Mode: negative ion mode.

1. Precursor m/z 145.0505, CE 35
- S (over 50%): 57.0341 [C3H5O- (loss of C3H4O3)] 83.0496 [C5H7O- (loss of CH2O3)] 101.0602 [C5H9O2- (loss of CO2)]
- M (10 to 50%): 59.0135 [C2H3O2- (loss of C4H6O2)] 70.0399 71.0134 [C3H3O2- (loss of C3H6O2)] 72.0873 72.1048 72.9427 80.9952 81.0341 [C5H5O- (loss of CH2O2 + H2O)] 145.0502 [C6H9O4- precursor]
Annotation: The ion is C6H9O4-. Retention time: 135 s.

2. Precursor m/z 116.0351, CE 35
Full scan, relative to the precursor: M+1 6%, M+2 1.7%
- S (over 50%): 59.0135 [C2H3O2- (loss of C2H3NO)] 72.0450 [C3H6NO- (loss of CO2)] 74.0242 [C2H4NO2- (loss of C2H2O)] 98.0242 [C4H4NO2- (loss of H2O)]
Annotation: Likely formula C4H7NO3 ([M-H]-, ion C4H6NO3-). Retention time: 134 s.

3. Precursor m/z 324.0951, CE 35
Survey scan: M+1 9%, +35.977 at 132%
- S (over 50%): 150.0416 [C5H4N5O- (loss of C7H10O5)]
- M (10 to 50%): 133.0151 164.0569 [C6H6N5O- (loss of C6H8O5)] 192.0522 [C7H6N5O2- (loss of C5H8O4)] 282.0842 [C10H12N5O5- (loss of C2H2O)]
- W (up to 10%): 95.1324 108.0196 [C4H2N3O-] 134.0352 [C6H4N3O- (loss of C6H10N2O5)] 151.0255 [C5H3N4O2- (loss of C7H11NO4)] 186.9376
Annotation: The ion is C12H14N5O6-. Retention time: 135 s.

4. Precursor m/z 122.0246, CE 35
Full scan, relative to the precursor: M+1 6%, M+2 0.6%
- S (over 50%): 78.0344 [C5H4N- (loss of CO2)] 122.0244 [C6H4NO2- precursor]
- M (10 to 50%): 55.0683 94.0293 [C5H4NO- (loss of CO)]
Annotation: Likely formula C6H5NO2 ([M-H]-, ion C6H4NO2-). Retention time: 137 s.
Structure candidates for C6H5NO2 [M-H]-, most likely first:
  nicotinic acid, O=C(O)c1cccnc1 (26%)
  Isonicotinic acid, O=C(O)c1ccncc1 (5%)
  not listed (69%)

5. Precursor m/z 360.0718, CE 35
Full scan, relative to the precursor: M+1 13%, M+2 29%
- S (over 50%): 150.0417 [C5H4N5O-] 324.0943 [C12H14N5O6- (loss of HCl)]
- M (10 to 50%): 133.0150 164.0573 [C6H6N5O- (loss of C6H9ClO5)] 192.0522 [C7H6N5O2- (loss of C5H9ClO4)] 282.0837 [C10H12N5O5- (loss of C2H3ClO)]
- W (up to 10%): 89.9693 107.0359 108.0198 134.0356 204.0525 [C8H6N5O2- (loss of C4H9ClO4)] 228.0520 246.0629 264.0731
Annotation: Likely formula C12H15N5O6 ([M+Cl]-, ion C12H15ClN5O6-). Retention time: 134 s.
Structure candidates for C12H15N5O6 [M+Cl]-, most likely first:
  CC(=O)OCC1OC(n2cnc3c(=O)[nH]c(N)nc32)C(O)C1O (18%)
  CC(=O)Nc1nc2c(ncn2C2OC(CO)C(O)C2O)c(=O)[nH]1 (6%)
  not listed (76%)

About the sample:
Organism or sample type: Vibrio cholerae
Instrument: Thermo Fusion Orbitrap
Run details: material: bacterial cells; method: hilic neg; strain: N16961 background; sample source: Bacterial origin; factor: mutanat
Title: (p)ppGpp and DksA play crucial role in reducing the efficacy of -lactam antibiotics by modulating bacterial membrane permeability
